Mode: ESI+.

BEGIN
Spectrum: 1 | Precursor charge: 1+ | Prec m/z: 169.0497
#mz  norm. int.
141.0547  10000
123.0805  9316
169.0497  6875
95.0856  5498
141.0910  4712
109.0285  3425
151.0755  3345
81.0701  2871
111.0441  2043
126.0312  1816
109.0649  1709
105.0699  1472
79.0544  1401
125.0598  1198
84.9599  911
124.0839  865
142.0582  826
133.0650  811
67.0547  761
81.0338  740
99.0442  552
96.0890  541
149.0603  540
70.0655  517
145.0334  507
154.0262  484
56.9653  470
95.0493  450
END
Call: Likely formula C8H8O4 ([M+H]+, ion C8H9O4+). Observed at 103 s.
Possible structures for C8H8O4 [M+H]+ (probability): 18% 2,6-Dimethoxyquinone, COC1=CC(=O)C=C(OC)C1=O; 14% 2,5-Dimethoxy-1,4-benzoquinone, COC1=CC(=O)C(OC)=CC1=O; 5% 4,5-dimethoxycyclohexa-3,5-diene-1,2-dione, COC1=CC(=O)C(=O)C=C1OC; 4% 3,5-dimethoxycyclohexa-3,5-diene-1,2-dione, COC1=CC(=O)C(=O)C(OC)=C1; 59% other
Assigned peaks: 67.0547 C5H7+; 79.0544 C6H7+; 81.0338 C5H5O+; 81.0701 C6H9+; 95.0493 C6H7O+; 99.0442 C5H7O2+; 109.0285 C6H5O2+; 111.0441 C6H7O2+; 125.0598 C7H9O2+; 126.0312 C6H6O3+•; 141.0547 C7H9O3+; 169.0497 precursor

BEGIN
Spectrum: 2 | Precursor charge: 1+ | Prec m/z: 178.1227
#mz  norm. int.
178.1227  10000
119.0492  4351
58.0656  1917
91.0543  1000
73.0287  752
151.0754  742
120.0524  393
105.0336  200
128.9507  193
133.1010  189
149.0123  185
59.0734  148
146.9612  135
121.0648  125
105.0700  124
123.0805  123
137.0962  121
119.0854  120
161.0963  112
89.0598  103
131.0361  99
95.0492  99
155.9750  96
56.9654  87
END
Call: Ion formula C11H16NO+; adduct and structure open. Observed at 106 s.
Possible structures for C11H16NO [M]+ (probability): 16% (2-formylphenyl)methyl-trimethylazanium, C[N+](C)(C)Cc1ccccc1C=O; 9% trimethyl(phenacyl)azanium, C[N+](C)(C)CC(=O)c1ccccc1; 6% (3-formylphenyl)methyl-trimethylazanium, C[N+](C)(C)Cc1cccc(C=O)c1; 69% other
Assigned peaks: 58.0656 C3H8N+; 91.0543 C7H7+; 105.0336 C7H5O+; 119.0492 C8H7O+; 133.1010 C10H13+; 178.1227 precursor

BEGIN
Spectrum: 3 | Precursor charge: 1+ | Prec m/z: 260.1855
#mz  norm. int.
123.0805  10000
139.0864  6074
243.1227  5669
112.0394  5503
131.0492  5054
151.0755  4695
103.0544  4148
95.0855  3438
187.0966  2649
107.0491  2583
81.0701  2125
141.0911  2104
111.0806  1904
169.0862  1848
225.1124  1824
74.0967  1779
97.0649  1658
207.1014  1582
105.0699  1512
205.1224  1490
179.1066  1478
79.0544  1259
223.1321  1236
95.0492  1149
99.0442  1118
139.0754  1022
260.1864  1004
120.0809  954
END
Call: Ion formula C13H26NO4+; adduct and structure open. Observed at 112 s.
Assigned peaks: 79.0544 C6H7+; 81.0701 C6H9+; 95.0492 C6H7O+; 95.0855 C7H11+; 97.0649 C6H9O+; 99.0442 C5H7O2+; 103.0544 C8H7+; 105.0699 C8H9+; 107.0491 C7H7O+; 111.0806 C7H11O+; 123.0805 C8H11O+; 131.0492 C9H7O+; 139.0754 C8H11O2+; 141.0911 C8H13O2+; 179.1066 C11H15O2+; 187.0966 C9H15O4+; 260.1864 precursor

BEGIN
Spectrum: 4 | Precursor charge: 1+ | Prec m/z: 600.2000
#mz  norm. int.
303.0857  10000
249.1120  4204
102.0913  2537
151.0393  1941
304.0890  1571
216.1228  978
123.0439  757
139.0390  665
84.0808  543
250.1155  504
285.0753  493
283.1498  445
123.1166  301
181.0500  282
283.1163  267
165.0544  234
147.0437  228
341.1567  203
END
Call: Not annotated. Observed at 112 s.

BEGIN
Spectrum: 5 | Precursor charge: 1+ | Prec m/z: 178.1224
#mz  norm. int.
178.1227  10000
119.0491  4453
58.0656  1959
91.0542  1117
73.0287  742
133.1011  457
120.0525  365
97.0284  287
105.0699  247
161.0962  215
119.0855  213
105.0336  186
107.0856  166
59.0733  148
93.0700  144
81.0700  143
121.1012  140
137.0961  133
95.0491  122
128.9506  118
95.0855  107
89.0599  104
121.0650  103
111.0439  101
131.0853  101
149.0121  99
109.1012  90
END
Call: Ion formula C11H16NO+; adduct and structure open. Observed at 131 s.
Possible structures for C11H16NO [M]+ (probability): 16% (2-formylphenyl)methyl-trimethylazanium, C[N+](C)(C)Cc1ccccc1C=O; 9% trimethyl(phenacyl)azanium, C[N+](C)(C)CC(=O)c1ccccc1; 6% (3-formylphenyl)methyl-trimethylazanium, C[N+](C)(C)Cc1cccc(C=O)c1; 69% other
Assigned peaks: 58.0656 C3H8N+; 91.0542 C7H7+; 105.0336 C7H5O+; 105.0699 C8H9+; 119.0491 C8H7O+; 119.0855 C9H11+; 133.1011 C10H13+; 161.0962 C11H13O+; 178.1227 precursor

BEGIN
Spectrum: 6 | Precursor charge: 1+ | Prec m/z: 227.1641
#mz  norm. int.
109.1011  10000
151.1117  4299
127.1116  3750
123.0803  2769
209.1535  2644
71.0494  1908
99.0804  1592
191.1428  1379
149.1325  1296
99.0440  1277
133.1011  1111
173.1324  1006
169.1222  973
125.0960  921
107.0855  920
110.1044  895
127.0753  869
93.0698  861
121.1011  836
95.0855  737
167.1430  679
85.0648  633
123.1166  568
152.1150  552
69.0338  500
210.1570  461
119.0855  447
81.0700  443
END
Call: Ion formula C13H23O3+; adduct and structure open. Observed at 131 s.
Assigned peaks: 69.0338 C4H5O+; 71.0494 C4H7O+; 81.0700 C6H9+; 85.0648 C5H9O+; 93.0698 C7H9+; 95.0855 C7H11+; 99.0440 C5H7O2+; 99.0804 C6H11O+; 107.0855 C8H11+; 109.1011 C8H13+; 119.0855 C9H11+; 121.1011 C9H13+; 123.0803 C8H11O+; 123.1166 C9H15+; 125.0960 C8H13O+; 127.0753 C7H11O2+; 127.1116 C8H15O+; 133.1011 C10H13+; 149.1325 C11H17+; 151.1117 C10H15O+; 167.1430 C11H19O+; 169.1222 C10H17O2+; 173.1324 C13H17+; 191.1428 C13H19O+; 209.1535 C13H21O2+

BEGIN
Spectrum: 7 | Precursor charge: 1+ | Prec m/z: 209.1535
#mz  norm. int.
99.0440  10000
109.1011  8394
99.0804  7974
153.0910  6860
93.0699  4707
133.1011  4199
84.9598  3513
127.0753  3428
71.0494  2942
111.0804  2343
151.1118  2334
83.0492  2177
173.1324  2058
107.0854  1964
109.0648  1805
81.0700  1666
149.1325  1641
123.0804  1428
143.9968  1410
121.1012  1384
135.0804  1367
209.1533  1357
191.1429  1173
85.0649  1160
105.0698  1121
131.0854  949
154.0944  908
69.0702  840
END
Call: Ion formula C13H21O2+; adduct and structure open. Observed at 155 s.
Assigned peaks: 69.0702 C5H9+; 71.0494 C4H7O+; 81.0700 C6H9+; 83.0492 C5H7O+; 85.0649 C5H9O+; 93.0699 C7H9+; 99.0440 C5H7O2+; 99.0804 C6H11O+; 105.0698 C8H9+; 107.0854 C8H11+; 109.0648 C7H9O+; 109.1011 C8H13+; 111.0804 C7H11O+; 121.1012 C9H13+; 123.0804 C8H11O+; 127.0753 C7H11O2+; 131.0854 C10H11+; 133.1011 C10H13+; 135.0804 C9H11O+; 149.1325 C11H17+; 151.1118 C10H15O+; 153.0910 C9H13O2+; 173.1324 C13H17+; 191.1429 C13H19O+; 209.1533 precursor

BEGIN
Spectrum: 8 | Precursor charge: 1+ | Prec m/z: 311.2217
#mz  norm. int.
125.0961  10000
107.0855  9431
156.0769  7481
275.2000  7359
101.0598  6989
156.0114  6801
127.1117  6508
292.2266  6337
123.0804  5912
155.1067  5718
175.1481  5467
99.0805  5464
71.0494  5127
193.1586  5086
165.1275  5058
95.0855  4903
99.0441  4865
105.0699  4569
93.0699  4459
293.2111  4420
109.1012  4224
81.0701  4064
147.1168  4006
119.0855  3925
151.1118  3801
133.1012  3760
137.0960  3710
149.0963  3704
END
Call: Ion formula C18H31O4+; adduct and structure open. Observed at 158 s.
Assigned peaks: 71.0494 C4H7O+; 81.0701 C6H9+; 93.0699 C7H9+; 95.0855 C7H11+; 99.0441 C5H7O2+; 99.0805 C6H11O+; 101.0598 C5H9O2+; 105.0699 C8H9+; 107.0855 C8H11+; 109.1012 C8H13+; 119.0855 C9H11+; 123.0804 C8H11O+; 125.0961 C8H13O+; 127.1117 C8H15O+; 133.1012 C10H13+; 137.0960 C9H13O+; 147.1168 C11H15+; 149.0963 C10H13O+; 151.1118 C10H15O+; 155.1067 C9H15O2+; 165.1275 C11H17O+; 175.1481 C13H19+; 193.1586 C13H21O+; 275.2000 C18H27O2+; 293.2111 C18H29O3+

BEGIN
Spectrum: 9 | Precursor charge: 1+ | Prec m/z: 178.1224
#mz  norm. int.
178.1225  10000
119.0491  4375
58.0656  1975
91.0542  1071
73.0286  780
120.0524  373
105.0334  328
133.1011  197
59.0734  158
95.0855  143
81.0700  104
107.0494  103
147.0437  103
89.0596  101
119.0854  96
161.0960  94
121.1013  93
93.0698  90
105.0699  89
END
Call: Ion formula C11H16NO+; adduct and structure open. Observed at 162 s.
Possible structures for C11H16NO [M]+ (probability): 16% (2-formylphenyl)methyl-trimethylazanium, C[N+](C)(C)Cc1ccccc1C=O; 9% trimethyl(phenacyl)azanium, C[N+](C)(C)CC(=O)c1ccccc1; 6% (3-formylphenyl)methyl-trimethylazanium, C[N+](C)(C)Cc1cccc(C=O)c1; 69% other
Assigned peaks: 58.0656 C3H8N+; 91.0542 C7H7+; 105.0334 C7H5O+; 119.0491 C8H7O+; 133.1011 C10H13+; 178.1225 precursor

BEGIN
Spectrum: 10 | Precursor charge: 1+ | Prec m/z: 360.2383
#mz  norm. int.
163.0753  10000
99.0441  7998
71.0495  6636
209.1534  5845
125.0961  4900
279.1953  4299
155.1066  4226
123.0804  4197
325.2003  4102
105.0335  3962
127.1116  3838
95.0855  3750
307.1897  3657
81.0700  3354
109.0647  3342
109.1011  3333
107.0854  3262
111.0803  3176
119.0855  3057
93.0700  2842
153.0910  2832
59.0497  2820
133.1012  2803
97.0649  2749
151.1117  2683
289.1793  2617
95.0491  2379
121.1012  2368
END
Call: Likely formula C18H30O6 ([M+NH4]+, ion C18H34NO6+). Observed at 164 s.
Assigned peaks: 59.0497 C3H7O+; 71.0495 C4H7O+; 81.0700 C6H9+; 93.0700 C7H9+; 95.0491 C6H7O+; 95.0855 C7H11+; 97.0649 C6H9O+; 99.0441 C5H7O2+; 105.0335 C7H5O+; 107.0854 C8H11+; 109.0647 C7H9O+; 109.1011 C8H13+; 111.0803 C7H11O+; 119.0855 C9H11+; 121.1012 C9H13+; 123.0804 C8H11O+; 125.0961 C8H13O+; 127.1116 C8H15O+; 133.1012 C10H13+; 151.1117 C10H15O+; 153.0910 C9H13O2+; 155.1066 C9H15O2+; 163.0753 C10H11O2+; 209.1534 C13H21O2+; 279.1953 C17H27O3+; 289.1793 C18H25O3+; 307.1897 C18H27O4+; 325.2003 C18H29O5+

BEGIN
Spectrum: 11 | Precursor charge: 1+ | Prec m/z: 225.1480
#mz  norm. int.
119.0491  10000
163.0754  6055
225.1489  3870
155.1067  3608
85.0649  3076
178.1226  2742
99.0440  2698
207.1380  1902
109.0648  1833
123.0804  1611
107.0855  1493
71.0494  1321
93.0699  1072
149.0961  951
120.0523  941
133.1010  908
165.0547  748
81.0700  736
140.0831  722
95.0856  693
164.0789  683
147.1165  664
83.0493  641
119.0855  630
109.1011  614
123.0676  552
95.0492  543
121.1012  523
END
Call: Ion formula C13H21O3+; adduct and structure open. Observed at 165 s.
Assigned peaks: 71.0494 C4H7O+; 81.0700 C6H9+; 83.0493 C5H7O+; 85.0649 C5H9O+; 93.0699 C7H9+; 95.0492 C6H7O+; 95.0856 C7H11+; 99.0440 C5H7O2+; 107.0855 C8H11+; 109.0648 C7H9O+; 109.1011 C8H13+; 119.0491 C8H7O+; 119.0855 C9H11+; 121.1012 C9H13+; 123.0804 C8H11O+; 133.1010 C10H13+; 147.1165 C11H15+; 149.0961 C10H13O+; 155.1067 C9H15O2+; 163.0754 C10H11O2+; 207.1380 C13H19O2+; 225.1489 precursor

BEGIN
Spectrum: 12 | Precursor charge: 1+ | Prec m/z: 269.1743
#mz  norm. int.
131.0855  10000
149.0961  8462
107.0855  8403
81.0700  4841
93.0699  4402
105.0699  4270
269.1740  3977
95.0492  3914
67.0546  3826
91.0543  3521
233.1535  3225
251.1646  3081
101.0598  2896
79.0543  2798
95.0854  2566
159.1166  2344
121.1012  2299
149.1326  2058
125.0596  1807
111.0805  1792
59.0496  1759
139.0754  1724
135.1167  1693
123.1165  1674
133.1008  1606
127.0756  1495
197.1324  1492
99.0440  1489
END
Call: Ion formula C15H25O4+; adduct and structure open. Observed at 169 s.
Assigned peaks: 59.0496 C3H7O+; 67.0546 C5H7+; 79.0543 C6H7+; 81.0700 C6H9+; 91.0543 C7H7+; 93.0699 C7H9+; 95.0492 C6H7O+; 95.0854 C7H11+; 99.0440 C5H7O2+; 101.0598 C5H9O2+; 105.0699 C8H9+; 107.0855 C8H11+; 111.0805 C7H11O+; 121.1012 C9H13+; 123.1165 C9H15+; 125.0596 C7H9O2+; 127.0756 C7H11O2+; 131.0855 C10H11+; 133.1008 C10H13+; 135.1167 C10H15+; 139.0754 C8H11O2+; 149.0961 C10H13O+; 149.1326 C11H17+; 159.1166 C12H15+; 197.1324 C15H17+; 233.1535 C15H21O2+; 251.1646 C15H23O3+; 269.1740 precursor

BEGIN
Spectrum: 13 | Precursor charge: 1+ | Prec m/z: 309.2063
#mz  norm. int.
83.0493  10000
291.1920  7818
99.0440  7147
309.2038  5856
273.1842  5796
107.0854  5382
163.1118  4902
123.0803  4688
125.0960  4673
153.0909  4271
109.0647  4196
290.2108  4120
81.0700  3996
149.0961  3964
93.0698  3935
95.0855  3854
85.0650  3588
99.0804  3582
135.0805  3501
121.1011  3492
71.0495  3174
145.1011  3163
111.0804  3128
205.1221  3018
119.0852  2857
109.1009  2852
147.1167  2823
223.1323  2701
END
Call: Ion formula C18H29O4+; adduct and structure open. Observed at 171 s.
Assigned peaks: 71.0495 C4H7O+; 81.0700 C6H9+; 83.0493 C5H7O+; 85.0650 C5H9O+; 93.0698 C7H9+; 95.0855 C7H11+; 99.0440 C5H7O2+; 99.0804 C6H11O+; 107.0854 C8H11+; 109.0647 C7H9O+; 109.1009 C8H13+; 111.0804 C7H11O+; 119.0852 C9H11+; 121.1011 C9H13+; 123.0803 C8H11O+; 125.0960 C8H13O+; 135.0805 C9H11O+; 145.1011 C11H13+; 147.1167 C11H15+; 149.0961 C10H13O+; 153.0909 C9H13O2+; 163.1118 C11H15O+; 205.1221 C13H17O2+; 223.1323 C13H19O3+; 273.1842 C18H25O2+; 309.2038 precursor

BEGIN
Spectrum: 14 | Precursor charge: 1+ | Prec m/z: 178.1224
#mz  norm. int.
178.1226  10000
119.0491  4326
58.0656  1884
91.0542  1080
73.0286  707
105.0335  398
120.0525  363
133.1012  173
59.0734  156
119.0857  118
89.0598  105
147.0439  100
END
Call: Ion formula C11H16NO+; adduct and structure open. Observed at 173 s.
Possible structures for C11H16NO [M]+ (probability): 34% (3-formylphenyl)methyl-trimethylazanium, C[N+](C)(C)Cc1cccc(C=O)c1; 27% (2-formylphenyl)methyl-trimethylazanium, C[N+](C)(C)Cc1ccccc1C=O; 16% trimethyl(phenacyl)azanium, C[N+](C)(C)CC(=O)c1ccccc1; 4% (4-formylphenyl)methyl-trimethylazanium, C[N+](C)(C)Cc1ccc(C=O)cc1; 19% other
Assigned peaks: 58.0656 C3H8N+; 91.0542 C7H7+; 105.0335 C7H5O+; 119.0491 C8H7O+; 178.1226 precursor

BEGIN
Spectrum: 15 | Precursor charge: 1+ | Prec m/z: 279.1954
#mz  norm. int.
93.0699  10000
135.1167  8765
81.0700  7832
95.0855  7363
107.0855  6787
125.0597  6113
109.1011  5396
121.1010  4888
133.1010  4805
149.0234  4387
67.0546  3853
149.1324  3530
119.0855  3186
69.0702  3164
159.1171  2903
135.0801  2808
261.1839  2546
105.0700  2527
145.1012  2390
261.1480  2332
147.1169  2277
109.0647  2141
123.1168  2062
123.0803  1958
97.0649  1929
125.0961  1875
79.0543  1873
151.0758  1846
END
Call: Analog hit: b-Caryophyllene oxide | C=C1CCC2OC2(C)CCC2C1CC2(C)C | [M+H]+ | delta +58.0055 | +C2H2O2. (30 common, 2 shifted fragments) That gives C17H26O3 ([M+H]+). Treat the relationship as a lead only. Observed at 174 s.
Assigned peaks: 67.0546 C5H7+; 69.0702 C5H9+; 79.0543 C6H7+; 81.0700 C6H9+; 93.0699 C7H9+; 95.0855 C7H11+; 97.0649 C6H9O+; 105.0700 C8H9+; 107.0855 C8H11+; 109.0647 C7H9O+; 109.1011 C8H13+; 119.0855 C9H11+; 121.1010 C9H13+; 123.0803 C8H11O+; 123.1168 C9H15+; 125.0597 C7H9O2+; 125.0961 C8H13O+; 133.1010 C10H13+; 135.1167 C10H15+; 145.1012 C11H13+; 147.1169 C11H15+; 149.1324 C11H17+; 151.0758 C9H11O2+; 159.1171 C12H15+; 261.1839 C17H25O2+

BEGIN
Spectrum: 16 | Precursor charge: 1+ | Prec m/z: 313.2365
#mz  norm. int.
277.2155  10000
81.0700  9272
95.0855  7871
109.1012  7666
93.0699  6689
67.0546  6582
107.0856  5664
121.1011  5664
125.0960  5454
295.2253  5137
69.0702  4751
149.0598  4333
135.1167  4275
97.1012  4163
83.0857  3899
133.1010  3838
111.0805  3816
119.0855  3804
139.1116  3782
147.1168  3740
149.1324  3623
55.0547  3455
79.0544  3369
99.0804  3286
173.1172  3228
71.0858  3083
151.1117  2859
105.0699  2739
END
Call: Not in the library, but it fragments like FA 18:3;O offset by +18.0106 = +H2O. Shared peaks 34, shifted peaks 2. That gives C18H33O4+. Reads as water added: a hydrated form, or a less dehydrated ion of the same compound. The link is tentative. Observed at 177 s.
Assigned peaks: 55.0547 C4H7+; 67.0546 C5H7+; 69.0702 C5H9+; 71.0858 C5H11+; 79.0544 C6H7+; 81.0700 C6H9+; 83.0857 C6H11+; 93.0699 C7H9+; 95.0855 C7H11+; 97.1012 C7H13+; 99.0804 C6H11O+; 105.0699 C8H9+; 107.0856 C8H11+; 109.1012 C8H13+; 111.0805 C7H11O+; 119.0855 C9H11+; 121.1011 C9H13+; 125.0960 C8H13O+; 133.1010 C10H13+; 135.1167 C10H15+; 139.1116 C9H15O+; 147.1168 C11H15+; 149.1324 C11H17+; 151.1117 C10H15O+; 277.2155 C18H29O2+; 295.2253 C18H31O3+

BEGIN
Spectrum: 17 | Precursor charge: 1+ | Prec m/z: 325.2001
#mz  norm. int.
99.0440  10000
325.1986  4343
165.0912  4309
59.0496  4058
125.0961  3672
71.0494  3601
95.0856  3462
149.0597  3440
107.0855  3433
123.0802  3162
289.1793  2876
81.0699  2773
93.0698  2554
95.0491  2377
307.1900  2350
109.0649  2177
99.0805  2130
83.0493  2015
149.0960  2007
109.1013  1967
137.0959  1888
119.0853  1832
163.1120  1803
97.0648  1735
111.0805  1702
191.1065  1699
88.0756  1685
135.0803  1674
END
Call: Ion formula C18H29O5+; adduct and structure open. Observed at 183 s.
Assigned peaks: 59.0496 C3H7O+; 71.0494 C4H7O+; 81.0699 C6H9+; 83.0493 C5H7O+; 93.0698 C7H9+; 95.0491 C6H7O+; 95.0856 C7H11+; 97.0648 C6H9O+; 99.0440 C5H7O2+; 99.0805 C6H11O+; 107.0855 C8H11+; 109.0649 C7H9O+; 109.1013 C8H13+; 111.0805 C7H11O+; 119.0853 C9H11+; 123.0802 C8H11O+; 125.0961 C8H13O+; 135.0803 C9H11O+; 137.0959 C9H13O+; 149.0597 C9H9O2+; 149.0960 C10H13O+; 163.1120 C11H15O+; 165.0912 C10H13O2+; 191.1065 C12H15O2+; 289.1793 C18H25O3+; 307.1900 C18H27O4+; 325.1986 precursor

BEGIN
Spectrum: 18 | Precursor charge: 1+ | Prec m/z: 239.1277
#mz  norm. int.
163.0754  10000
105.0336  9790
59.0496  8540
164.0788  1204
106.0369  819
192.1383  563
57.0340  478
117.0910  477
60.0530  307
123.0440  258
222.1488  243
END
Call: Likely formula C13H18O4 ([M+H]+, ion C13H19O4+). Class: Benzene and substituted derivatives. Observed at 183 s.
Possible structures for C13H18O4 [M+H]+ (probability): 5% 1-(1-hydroxypropan-2-yloxy)propan-2-yl benzoate, CC(CO)OCC(C)OC(=O)c1ccccc1; 4% 3-(3-hydroxypropoxy)propyl benzoate, O=C(OCCCOCCCO)c1ccccc1; 3% 1-(2-hydroxypropoxy)propan-2-yl benzoate, CC(O)COCC(C)OC(=O)c1ccccc1; 88% other
Assigned peaks: 57.0340 C3H5O+; 59.0496 C3H7O+; 105.0336 C7H5O+; 117.0910 C6H13O2+; 163.0754 C10H11O2+

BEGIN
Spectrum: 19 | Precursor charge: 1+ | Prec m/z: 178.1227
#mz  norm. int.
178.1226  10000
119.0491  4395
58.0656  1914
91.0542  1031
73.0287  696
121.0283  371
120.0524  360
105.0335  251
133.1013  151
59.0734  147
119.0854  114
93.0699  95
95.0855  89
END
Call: Ion formula C11H16NO+; adduct and structure open. Observed at 186 s.
Possible structures for C11H16NO [M]+ (probability): 16% (2-formylphenyl)methyl-trimethylazanium, C[N+](C)(C)Cc1ccccc1C=O; 9% trimethyl(phenacyl)azanium, C[N+](C)(C)CC(=O)c1ccccc1; 6% (3-formylphenyl)methyl-trimethylazanium, C[N+](C)(C)Cc1cccc(C=O)c1; 69% other
Assigned peaks: 58.0656 C3H8N+; 91.0542 C7H7+; 105.0335 C7H5O+; 119.0491 C8H7O+; 178.1226 precursor

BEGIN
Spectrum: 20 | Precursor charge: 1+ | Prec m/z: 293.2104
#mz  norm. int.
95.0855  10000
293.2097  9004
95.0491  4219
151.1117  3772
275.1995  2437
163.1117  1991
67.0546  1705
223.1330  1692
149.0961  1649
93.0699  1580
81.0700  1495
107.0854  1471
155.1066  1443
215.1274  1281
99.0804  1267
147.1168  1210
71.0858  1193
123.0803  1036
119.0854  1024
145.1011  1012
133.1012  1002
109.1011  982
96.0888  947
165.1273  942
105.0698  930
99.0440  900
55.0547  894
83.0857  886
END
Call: Ion formula C18H29O3+; adduct and structure open. Observed at 188 s.
Assigned peaks: 55.0547 C4H7+; 67.0546 C5H7+; 71.0858 C5H11+; 81.0700 C6H9+; 83.0857 C6H11+; 93.0699 C7H9+; 95.0491 C6H7O+; 95.0855 C7H11+; 99.0440 C5H7O2+; 99.0804 C6H11O+; 105.0698 C8H9+; 107.0854 C8H11+; 109.1011 C8H13+; 119.0854 C9H11+; 123.0803 C8H11O+; 133.1012 C10H13+; 145.1011 C11H13+; 147.1168 C11H15+; 149.0961 C10H13O+; 151.1117 C10H15O+; 155.1066 C9H15O2+; 163.1117 C11H15O+; 165.1273 C11H17O+; 223.1330 C13H19O3+; 275.1995 C18H27O2+; 293.2097 precursor

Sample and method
Organism or sample type: Homo sapiens
Instrument: Q Exactive
Study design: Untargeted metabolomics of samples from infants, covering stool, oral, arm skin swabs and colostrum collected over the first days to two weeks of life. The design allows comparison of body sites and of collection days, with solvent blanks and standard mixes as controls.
Extract: ethanol-water (9:1)
Method: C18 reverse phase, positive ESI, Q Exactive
Material: oral cavity swab
Time: day 14
